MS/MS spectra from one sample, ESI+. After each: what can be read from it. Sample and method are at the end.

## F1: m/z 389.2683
peaks = [(95.0857,281,"C7H11+"),(145.1014,441,"C11H13+"),(147.1171,271,"C11H15+"),(197.1326,264,"C15H17+"),(227.1795,330,"C17H23+"),(307.2419,384,"C23H31+"),(335.2363,344,"C24H31O+"),(353.2479,1000,"C24H33O2+"),(371.2584,658,"C24H35O3+"),(389.2699,302,"C24H37O4+ precursor")]
What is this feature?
The ion is C24H37O4+. Class: Steroids and steroid derivatives. RT = 250 s

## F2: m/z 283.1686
peaks = [(93.0701,153,"C7H9+"),(131.0856,745,"C10H11+"),(143.0854,165,"C11H11+"),(181.1014,237,"C14H13+"),(195.1165,157,"C15H15+"),(197.1322,160,"C15H17+"),(209.1325,162,"C16H17+"),(222.1404,280,"C17H18+•"),(237.1642,796,"C18H21+"),(283.1695,1000,"C19H23O2+ precursor")]
Annotation?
The ion is C19H23O2+. RT = 251 s

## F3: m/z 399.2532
peaks = [(85.0650,82,"C5H9O+"),(107.0856,185,"C8H11+"),(145.1011,89,"C11H13+"),(227.1437,102,"C16H19O+"),(255.1382,112,"C17H19O2+"),(273.1488,365,"C17H21O3+"),(353.2482,168,"C24H33O2+"),(363.2325,174,"C25H31O2+"),(381.2427,416,"C25H33O3+"),(399.2536,1000,"C25H35O4+ precursor")]
What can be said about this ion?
The ion is C25H35O4+. Class: Prenol lipids. RT = 251 s

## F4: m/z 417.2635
peaks = [(107.0856,468,"C8H11+"),(135.0806,239,"C9H11O+"),(151.0754,238,"C9H11O2+"),(241.1224,232,"C16H17O2+"),(273.1481,250,"C17H21O3+"),(353.2488,232,"C24H33O2+"),(363.2325,370,"C25H31O2+"),(381.2427,1000,"C25H33O3+"),(399.2531,677,"C25H35O4+"),(417.2647,579,"C25H37O5+ precursor")]
What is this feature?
The ion is C25H37O5+. Class: Prenol lipids. RT = 252 s

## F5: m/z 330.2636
peaks = [(58.0657,136,"C3H8N+"),(69.0702,26,"C5H9+"),(83.0857,27,"C6H11+"),(93.0700,22,"C7H9+"),(95.0855,26,"C7H11+"),(104.0707,257,"C4H10NO2+"),(285.1847,23),(312.2530,401,"C18H34NO3+"),(313.2525,46),(330.2639,1000,"C18H36NO4+ precursor")]
Annotation?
The ion is C18H36NO4+. Class: Carboxylic acids and derivatives. RT = 253 s.
Candidates for C18H35NO4 [M+H]+, with the chance of each: C[N+](C)(CCCCCCCCCCCCCC(=O)O)CC(=O)[O-] (in silico): 0.12; something else: 0.88

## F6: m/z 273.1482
peaks = [(95.0857,113,"C7H11+"),(133.0648,237,"C9H9O+"),(147.0443,121,"C9H7O2+"),(147.0805,105,"C10H11O+"),(147.1170,110,"C11H15+"),(153.0183,224),(171.0805,281,"C12H11O+"),(227.1434,1000,"C16H19O+"),(255.2112,204),(273.1488,481,"C17H21O3+ precursor")]
Best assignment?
The ion is C17H21O3+. RT = 254 s

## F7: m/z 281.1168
peaks = [(105.0700,40,"C8H9+"),(107.0492,59,"C7H7O+"),(133.0648,1000,"C9H9O+"),(134.0681,43),(149.0598,101,"C9H9O2+"),(235.1118,19),(245.0961,67,"C18H13O+"),(263.1067,154,"C18H15O2+"),(264.1100,16),(281.1171,189,"C18H17O3+ precursor")]
Best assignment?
The ion is C18H17O3+. Class: Furanoid lignans. RT = 255 s

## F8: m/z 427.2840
peaks = [(81.0700,186,"C6H9+"),(99.0805,147,"C6H11O+"),(109.1013,104,"C8H13+"),(149.0599,420,"C9H9O2+"),(153.1271,191,"C10H17O+"),(165.0911,106,"C10H13O2+"),(239.1432,249,"C17H19O+"),(257.1538,420,"C17H21O2+"),(275.1642,1000,"C17H23O3+"),(329.2473,172,"C22H33O2+")]
Identity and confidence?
Best ion formula, uncertain: C27H39O4+. RT = 256 s

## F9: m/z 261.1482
peaks = [(99.0441,444,"C5H7O2+"),(101.0598,258,"C5H9O2+"),(133.1012,292,"C10H13+"),(147.0806,269,"C10H11O+"),(159.0806,239,"C11H11O+"),(199.1118,386,"C14H15O+"),(201.1275,246,"C14H17O+"),(215.1433,545,"C15H19O+"),(243.1381,1000,"C16H19O2+"),(261.1486,704,"C16H21O3+ precursor")]
What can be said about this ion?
Ion C16H21O3+, likely [M+H]+ of C16H20O3; structure open. RT = 256 s.
Candidates, with the chance of each: CC(O)C=CC1C=CC(=O)C1=CCCCCCC(=O)O as [M+H-H2O]+: 0.05; CC=CCC1C=CC(=O)C1=CCC1CCCC(=O)O1 as [M+H]+: 0.05; something else: 0.90

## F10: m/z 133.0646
peaks = [(55.0183,16),(79.0544,31,"C6H7+"),(91.0544,75,"C7H7+"),(92.0575,9),(103.0544,23,"C8H7+"),(105.0700,521,"C8H9+"),(106.0734,22),(115.0545,9),(131.0858,10),(133.0648,1000,"C9H9O+ precursor")]
What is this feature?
The ion is C9H9O+. RT = 256 s

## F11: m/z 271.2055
peaks = [(143.0862,143,"C11H11+"),(145.1018,164,"C11H13+"),(159.1168,175,"C12H15+"),(171.1178,129,"C13H15+"),(173.1331,153,"C13H17+"),(185.1328,326,"C14H17+"),(197.1330,162,"C15H17+"),(211.1489,130,"C16H19+"),(253.1956,290,"C19H25+"),(271.2056,1000,"C19H27O+ precursor")]
What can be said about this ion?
The ion is C19H27O+. RT = 256 s

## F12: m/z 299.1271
peaks = [(107.0492,782,"C7H7O+"),(133.0648,1000,"C9H9O+"),(134.0682,48),(145.0649,79,"C10H9O+"),(149.0599,76,"C9H9O2+"),(235.1119,61,"C17H15O+"),(245.0961,78,"C18H13O+"),(263.1066,194,"C18H15O2+"),(281.1171,115,"C18H17O3+"),(299.1276,56,"C18H19O4+ precursor")]
What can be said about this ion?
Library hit: Enterolactone; C18H18O4; [M+H]+; O=C1OCC(Cc2cccc(O)c2)C1Cc1cccc(O)c1. Class: Lignans, neolignans and related compounds / Furanoid lignans. RT = 257 s

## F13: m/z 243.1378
peaks = [(163.0753,113,"C10H11O2+"),(173.0960,116,"C12H13O+"),(183.1171,124,"C14H15+"),(186.1039,96,"C13H14O+•"),(187.1116,110,"C13H15O+"),(197.1321,97,"C15H17+"),(199.1118,560,"C14H15O+"),(215.1434,422,"C15H19O+"),(225.1277,164,"C16H17O+"),(243.1381,1000,"C16H19O2+ precursor")]
Best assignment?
The ion is C16H19O2+. RT = 257 s

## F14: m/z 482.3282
peaks = [(108.0478,1000,"C3H10NOS+"),(180.1022,115,"C10H14NO2+"),(285.1592,108),(313.1546,733),(314.1588,132),(382.3105,129,"C26H40NO+"),(400.3212,297,"C26H42NO2+"),(418.3310,418,"C26H44NO3+"),(446.3080,114,"C27H44NO2S+"),(464.3213,121,"C27H46NO3S+")]
Identity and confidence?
Ion C27H48NO4S+, likely [M+H]+ of C27H47NO4S; structure open. Class: Steroids and steroid derivatives. RT = 258 s.
Candidates for C27H47NO4S [M+H]+, with the chance of each: CC(CCC(=O)NCCS(C)=O)C1CCC2C3C(O)CC4CC(O)CCC4(C)C3CCC12C: 0.28; CC(CCC(=O)NCCS(C)=O)C1CCC2C3CC(O)C4CC(O)CCC4(C)C3CCC12C (in silico): 0.06; CC(CCC(=O)NCCS(C)=O)C1CCC2C3CCC4CC(O)CCC4(C)C3CC(O)C12C: 0.03; something else: 0.63

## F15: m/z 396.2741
peaks = [(95.0856,98,"C7H11+"),(107.0856,102,"C8H11+"),(269.1901,434,"C19H25O+"),(272.1266,170),(297.2208,317,"C21H29O+"),(315.2330,128,"C21H31O2+"),(325.2168,258,"C22H29O2+"),(343.2267,264,"C22H31O3+"),(361.2379,1000,"C22H33O4+"),(362.2418,131)]
What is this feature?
Ion C22H38NO5+, likely [M+NH4]+ of C22H34O5; structure open. Class: Steroids and steroid derivatives. RT = 258 s

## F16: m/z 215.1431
peaks = [(81.0701,154,"C6H9+"),(95.0855,152,"C7H11+"),(145.1014,146,"C11H13+"),(159.0807,87,"C11H11O+"),(159.1179,133,"C12H15+"),(173.0959,163,"C12H13O+"),(187.1483,68,"C14H19+"),(197.1333,71,"C15H17+"),(200.1194,72,"C14H16O+•"),(215.1436,1000,"C15H19O+ precursor")]
Identity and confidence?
The ion is C15H19O+. RT = 258 s

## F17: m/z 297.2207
peaks = [(121.1013,137,"C9H13+"),(129.0697,249,"C10H9+"),(131.0859,165,"C10H11+"),(143.0855,139,"C11H11+"),(157.1017,227,"C12H13+"),(159.1171,141,"C12H15+"),(232.9282,204),(251.1791,224,"C19H23+"),(279.2102,286,"C21H27+"),(297.2211,1000,"C21H29O+ precursor")]
What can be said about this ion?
The ion is C21H29O+. Class: Steroids and steroid derivatives. RT = 259 s

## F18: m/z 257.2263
peaks = [(81.0702,199,"C6H9+"),(95.0856,178,"C7H11+"),(109.1015,166,"C8H13+"),(121.1012,385,"C9H13+"),(133.1012,176,"C10H13+"),(135.1169,398,"C10H15+"),(147.1170,403,"C11H15+"),(161.1327,359,"C12H17+"),(175.1483,392,"C13H19+"),(257.2266,1000,"C19H29+ precursor")]
Best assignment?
The ion is C19H29+. Class: Steroids and steroid derivatives. RT = 260 s.
Candidates, with the chance of each: Androstane-3,17-diol, CC12CCC3C(CCC4CC(O)CCC43C)C1CCC2O as [M+H-2H2O]+: 0.08; CC12CCCC1C1CC=C3CC(O)CCC3(C)C1CC2 as [M+H-H2O]+: 0.08; CC12CCCC=C1CCC1C2CCC2(C)C(O)CCC12 as [M+H-H2O]+: 0.08; something else: 0.76

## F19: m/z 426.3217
peaks = [(81.0701,165,"C6H9+"),(95.0857,151,"C7H11+"),(107.0858,149,"C8H11+"),(109.1012,126,"C8H13+"),(145.1012,120,"C11H13+"),(159.1172,146,"C12H15+"),(161.1326,160,"C12H17+"),(199.1481,127,"C15H19+"),(355.2634,1000,"C24H35O2+"),(373.2755,334,"C24H37O3+")]
Annotation?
Tentative: cholic acid (C24H40O5, [M+NH4]+), CC(CCC(=O)O)C1CCC2C3C(O)CC4CC(O)CCC4(C)C3CC(O)C12C, or a close isomer. Class: Lipids and lipid-like molecules / Steroids and steroid derivatives. RT = 260 s

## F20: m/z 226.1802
peaks = [(81.0700,262,"C6H9+"),(83.0856,254,"C6H11+"),(95.0856,213,"C7H11+"),(97.1013,152,"C7H13+"),(107.0855,203,"C8H11+"),(121.1014,185,"C9H13+"),(163.1481,264,"C12H19+"),(180.1747,640,"C12H22N+"),(208.1699,302),(226.1808,1000,"C13H24NO2+ precursor")]
Which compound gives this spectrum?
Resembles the [M+H-H2O]+ spectrum of FA 13:1;O2 (m/z 227.1642); the precursor differs by +HN -O. (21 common, 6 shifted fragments) That gives C13H24NO2+. Treat the relationship as a lead only. RT = 261 s

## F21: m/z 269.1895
peaks = [(175.1119,170,"C12H15O+"),(181.1012,127,"C14H13+"),(189.1274,130,"C13H17O+"),(195.1170,723,"C15H15+"),(209.1170,191),(209.1332,149,"C16H17+"),(213.1275,163,"C15H17O+"),(223.1487,146,"C17H19+"),(251.1796,646,"C19H23+"),(269.1901,1000,"C19H25O+ precursor")]
Annotation?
The ion is C19H25O+. RT = 263 s

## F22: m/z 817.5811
peaks = [(81.0702,105,"C6H9+"),(135.1172,50,"C10H15+"),(159.1174,93,"C12H15+"),(161.1328,86,"C12H17+"),(213.1639,83,"C16H21+"),(319.2416,55,"C24H31+"),(337.2519,161,"C24H33O+"),(355.2635,1000,"C24H35O2+"),(356.2696,155),(373.2751,504,"C24H37O3+")]
Identity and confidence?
The ion is C48H81O10+. Class: Steroids and steroid derivatives. RT = 263 s.
Candidates for C24H40O5 [2M+H]+, with the chance of each: cholic acid, CC(CCC(=O)O)C1CCC2C3C(O)CC4CC(O)CCC4(C)C3CC(O)C12C: 0.30; something else: 0.70

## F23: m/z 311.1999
peaks = [(85.0650,1000,"C5H9O+"),(195.1168,115,"C15H15+"),(209.1331,115,"C16H17+"),(229.1232,94,"C15H17O2+"),(249.1648,142,"C19H21+"),(251.1790,156,"C19H23+"),(267.1742,169,"C19H23O+"),(269.1907,224,"C19H25O+"),(293.1889,161),(311.2006,875,"C21H27O2+ precursor")]
Which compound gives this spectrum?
The ion is C21H27O2+. RT = 264 s

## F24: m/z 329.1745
peaks = [(85.0650,121),(95.0857,78,"C7H11+"),(143.0854,68,"C11H11+"),(189.0913,94,"C12H13O2+"),(227.1069,154,"C15H15O2+"),(237.1639,475,"C18H21+"),(269.1903,102),(283.1693,1000,"C19H23O2+"),(284.1722,117),(311.1996,131)]
Best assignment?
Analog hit: Gibberellin A12 | C=C1CC23CC1CCC2C1(C)CCCC(C)(C(=O)O)C1C3C(=O)O | [M+H]+ | delta -4.0313 | -H4. 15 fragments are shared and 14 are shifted. So [M+H]+ of C20H24O4. The formula is firmer than the structure. RT = 265 s

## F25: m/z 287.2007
peaks = [(81.0704,175,"C6H9+"),(95.0860,189,"C7H11+"),(105.0703,147,"C8H9+"),(107.0858,126,"C8H11+"),(109.1015,186,"C8H13+"),(133.1014,224,"C10H13+"),(147.1172,198,"C11H15+"),(241.1950,377,"C18H25+"),(269.1907,174,"C19H25O+"),(287.2007,1000,"C19H27O2+ precursor")]
What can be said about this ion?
The ion is C19H27O2+. RT = 266 s

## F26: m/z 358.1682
peaks = [(99.0441,76,"C5H7O2+"),(148.0885,35),(199.1117,53,"C14H15O+"),(215.1435,60,"C15H19O+"),(227.0738,195,"C11H15O3S+"),(243.1381,716,"C16H19O2+"),(244.1413,58),(261.1485,1000,"C16H21O3+"),(262.1518,92),(341.1421,323,"C17H25O5S+")]
Identity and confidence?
The ion is C17H28NO5S+. RT = 266 s

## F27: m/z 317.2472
peaks = [(93.0700,142,"C7H9+"),(95.0857,136,"C7H11+"),(107.0856,146,"C8H11+"),(109.1011,116,"C8H13+"),(135.1170,213,"C10H15+"),(149.1326,385,"C11H17+"),(255.2106,124,"C19H27+"),(281.2255,127,"C21H29+"),(299.2361,178,"C21H31O+"),(317.2476,1000,"C21H33O2+ precursor")]
What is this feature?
The ion is C21H33O2+. Class: Steroids and steroid derivatives. RT = 266 s.
Candidates for C21H32O2 [M+H]+, with the chance of each: CC(=O)C1=CCC2C3CCC4CC(O)CCC4(C)C3CCC12C: 0.23; CC(=O)C1CC(=O)C2C3CCC4CCCCC4(C)C3CCC12C: 0.03; something else: 0.74

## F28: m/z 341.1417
peaks = [(99.0442,145,"C5H7O2+"),(159.1170,74,"C12H15+"),(171.1172,60,"C13H15+"),(199.1114,143,"C14H15O+"),(227.0741,222,"C11H15O3S+"),(243.1383,970,"C16H19O2+"),(244.1421,70),(261.1488,1000,"C16H21O3+"),(299.1641,59),(341.1429,126,"C17H25O5S+ precursor")]
Best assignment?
The ion is C17H25O5S+. Another ion of the same compound would help confirm this. RT = 267 s

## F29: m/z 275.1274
peaks = [(95.0856,28,"C7H11+"),(105.0700,42,"C8H9+"),(133.0648,158,"C9H9O+"),(149.0599,28,"C9H9O2+"),(151.0755,100,"C9H11O2+"),(161.0600,44,"C10H9O2+"),(162.0677,70,"C10H10O2+•"),(179.0704,103,"C10H11O3+"),(257.1172,42,"C16H17O3+"),(275.1277,1000,"C16H19O4+ precursor")]
What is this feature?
The ion is C16H19O4+. RT = 267 s

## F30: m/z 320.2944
peaks = [(58.0656,162,"C3H8N+"),(91.0543,492,"C7H7+"),(92.0577,16),(210.2223,7),(212.2376,10),(228.2324,245,"C14H30NO+"),(229.2351,17),(320.2949,1000,"C21H38NO+ precursor")]
Which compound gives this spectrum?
Ion C21H38NO+, likely [M]+ of C21H38NO; structure open. Class: Benzene and substituted derivatives. RT = 267 s.
Candidates for C21H38NO [M]+, with the chance of each: benzyl-(12-hydroxydodecyl)-dimethylazanium, C[N+](C)(CCCCCCCCCCCCO)Cc1ccccc1: 0.48; benzyl-(2-hydroxydodecyl)-dimethylazanium, CCCCCCCCCCC(O)C[N+](C)(C)Cc1ccccc1: 0.12; benzyl-(11-hydroxydodecyl)-dimethylazanium, CC(O)CCCCCCCCCC[N+](C)(C)Cc1ccccc1: 0.10; something else: 0.30

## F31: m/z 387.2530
peaks = [(93.0699,234,"C7H9+"),(101.0598,179,"C5H9O2+"),(133.1013,189,"C10H13+"),(157.1015,144,"C12H13+"),(175.1120,160,"C12H15O+"),(287.2002,441,"C19H27O2+"),(333.2195,162),(351.2321,760,"C24H31O2+"),(369.2426,1000,"C24H33O3+"),(387.2530,832,"C24H35O4+ precursor")]
What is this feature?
The ion is C24H35O4+. Class: Steroids and steroid derivatives. RT = 267 s

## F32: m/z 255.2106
peaks = [(81.0703,82,"C6H9+"),(95.0860,98,"C7H11+"),(121.1015,106,"C9H13+"),(133.1017,92,"C10H13+"),(135.1174,95,"C10H15+"),(145.1019,109,"C11H13+"),(147.1174,112,"C11H15+"),(159.1170,181,"C12H15+"),(173.1325,205,"C13H17+"),(255.2110,1000,"C19H27+ precursor")]
Best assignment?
The ion is C19H27+. Class: Steroids and steroid derivatives. RT = 268 s

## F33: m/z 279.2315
peaks = [(67.0546,724,"C5H7+"),(81.0701,1000,"C6H9+"),(85.1013,331,"C6H13+"),(93.0700,222,"C7H9+"),(95.0856,942,"C7H11+"),(107.0855,216,"C8H11+"),(109.1011,322,"C8H13+"),(113.0962,335,"C7H13O+"),(123.1171,227,"C9H15+"),(279.2326,667,"C18H31O2+ precursor")]
What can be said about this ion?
The ion is C18H31O2+. Class: Fatty Acyls. RT = 268 s

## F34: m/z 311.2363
peaks = [(95.0856,103,"C7H11+"),(145.1015,134,"C11H13+"),(159.1172,80,"C12H15+"),(187.1485,76,"C14H19+"),(201.1634,158,"C15H21+"),(217.1591,188,"C15H21O+"),(241.1954,161,"C18H25+"),(253.1951,475,"C19H25+"),(293.2264,319,"C22H29+"),(311.2367,1000,"C22H31O+ precursor")]
Best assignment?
The ion is C22H31O+. RT = 269 s

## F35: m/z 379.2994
peaks = [(81.0701,195,"C6H9+"),(95.0857,134,"C7H11+"),(107.0857,135,"C8H11+"),(109.1012,287,"C8H13+"),(145.1017,202,"C11H13+"),(157.1020,130,"C12H13+"),(169.1015,135,"C13H13+"),(211.1481,148,"C16H19+"),(253.1948,163,"C19H25+"),(379.3008,1000,"C27H39O+ precursor")]
Which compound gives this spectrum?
The ion is C27H39O+. Class: Steroids and steroid derivatives. RT = 270 s

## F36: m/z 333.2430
peaks = [(81.0702,278,"C6H9+"),(95.0855,322,"C7H11+"),(105.0702,313,"C8H9+"),(107.0856,492,"C8H11+"),(109.1014,401,"C8H13+"),(133.1012,277,"C10H13+"),(147.1170,868,"C11H15+"),(297.2213,544,"C21H29O+"),(315.2323,1000,"C21H31O2+"),(333.2439,761,"C21H33O3+ precursor")]
Best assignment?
Ion C21H33O3+, likely [M+H]+ of C21H32O3; structure open. RT = 270 s.
Candidates for C21H32O3 [M+H]+, with the chance of each: Alfaxalone, CC(=O)C1CCC2C3CCC4CC(O)CCC4(C)C3C(=O)CC12C: 0.24; CC(=O)C1CCC2C3CCC4CCC(O)CC4(C)C3C(=O)CC12C: 0.06; CC(=O)C1CCC2C3CCC4CCCC(O)C4(C)C3C(=O)CC12C: 0.05; CC(=O)C1CCC2C3CCC4CC(O)C(=O)CC4(C)C3CCC12C: 0.05; CC(=O)C1CCC2(C)C(CCC3C4CCC(=O)OC4(C)CCC32)C1 (in silico): 0.03; something else: 0.57

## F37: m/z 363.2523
peaks = [(95.0857,180,"C7H11+"),(105.0700,177,"C8H9+"),(121.1013,212,"C9H13+"),(147.1170,188,"C11H15+"),(159.1170,546,"C12H15+"),(173.1329,200,"C13H17+"),(253.1950,520,"C19H25+"),(271.2062,228,"C19H27O+"),(327.2314,620,"C22H31O2+"),(345.2424,1000,"C22H33O3+")]
Annotation?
Ion C22H35O4+, likely [M+H]+ of C22H34O4; structure open. Class: Steroids and steroid derivatives. RT = 273 s.
Candidates, with the chance of each: Dinorhyocholic acid, CC(C(=O)O)C1CCC2C3C(O)C(O)C4CC(O)CCC4(C)C3CCC12C as [M+H-H2O]+: 0.12; CC1C(=O)OC2CC3C4CCC5CC(O)C(O)CC5(C)C4CCC3(C)C21 as [M+H]+: 0.09; CC(C(=O)O)C1CCC2C3CCC4CC(O)CCC4(C)C3C(=O)CC12C as [M+H]+: 0.08; Dinoravicholic acid, CC(C(=O)O)C1C(O)CC2C3C(O)CC4CC(O)CCC4(C)C3CCC21C as [M+H-H2O]+: 0.07; something else: 0.64

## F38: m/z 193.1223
peaks = [(58.0657,39),(91.0543,44,"C7H7+"),(105.0700,153,"C8H9+"),(119.0856,1000,"C9H11+"),(135.0441,116),(137.0961,42),(147.1169,762,"C11H15+"),(148.1199,43),(175.1121,51,"C12H15O+"),(193.1222,202,"C12H17O2+ precursor")]
Which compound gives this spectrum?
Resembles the [M+H-H2O]+ spectrum of Methyl jasmonate (CCC=CCC1C(=O)CCC1CC(=O)OC, m/z 207.1380); the precursor differs by -CH2. (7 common, 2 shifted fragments) Ion formula C12H17O2+. The link is tentative. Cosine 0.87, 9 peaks. RT = 275 s

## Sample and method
Sample origin: Rattus norvegicus
Mass spectrometer: Q Exactive
Preparation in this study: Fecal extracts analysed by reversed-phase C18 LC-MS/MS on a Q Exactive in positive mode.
Setting: normal light-dark cycle
Material: feces
Treatment: prebiotic diet
Title: ONR Primary - Rat - fecal
Accession: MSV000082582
